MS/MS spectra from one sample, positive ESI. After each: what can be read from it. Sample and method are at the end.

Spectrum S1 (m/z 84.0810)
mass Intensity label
53.003 20
55.055 7 C4H7+
56.050 46 C3H6N+
56.965 10
57.034 7
57.053 2
57.070 3 C4H9+
59.050 3
67.055 4 C5H7+
68.025 2
68.050 3 C4H6N+
71.952 7
72.028 3
74.097 3
84.081 100 C5H10N+ precursor
Annotation?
The ion is C5H10N+. Confidence 0.99. RT = 0.0 min.
Ranked candidates for C5H11NO [M+H-H2O]+: N-Butylformamide, CCCCNC=O: 0.09; Pentanamide, CCCCC(N)=O: 0.05; N-Isobutylformamide, CC(C)CNC=O: 0.03; Diethylformamide, CCN(C=O)CC: 0.03; not listed: 0.80

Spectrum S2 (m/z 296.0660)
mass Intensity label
86.097 16 C5H12N+
102.055 3
104.107 100 C5H14NO+ choline
105.111 6
148.134 10 C7H18NO2+
150.014 6
162.050 6
164.930 5
169.986 6
185.960 2
199.991 3
229.981 4
232.928 2
236.993 27 C5H11KO6P+ from *CCOP(=O)([O-])OCC(O)CO
296.066 24 C8H20KNO6P+ precursor
Which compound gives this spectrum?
[M+K]+ of C8H20NO6P: Glycero-3-phosphocholine, C[N+](C)(C)CCOP(=O)([O-])OCC(O)CO. Class: Glycerophospholipids. Confidence 0.92. RT = 0.3 min.
Ranked candidates for C8H20NO6P [M+K]+: Glycero-3-phosphocholine, C[N+](C)(C)CCOP(=O)([O-])OCC(O)CO: 0.92; not listed: 0.08

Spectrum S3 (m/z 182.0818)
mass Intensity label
84.081 2
91.054 7 C7H7+
95.049 3 C6H7O+
100.024 4
110.009 3
119.050 24 C8H7O+
120.053 2
123.044 41 C7H7O2+
124.048 3
128.020 29
136.076 100 C8H10NO+
137.080 9
142.949 3
146.030 5
147.045 19 C9H7O2+
151.036 2
165.055 41 C9H9O3+
166.058 4
182.082 4 C9H12NO3+ precursor
Best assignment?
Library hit: Tyrosine; C9H11NO3; [M+H]+; NC(Cc1ccc(O)cc1)C(=O)O. A positional isomer or stereoisomer could give the same spectrum. RT = 0.3 min

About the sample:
Species: Mus musculus
Instrument: Q-Exactive
Sample metadata: material: feces; genotype: Apoe knockout
Project: ApoEKO IHC mousegut
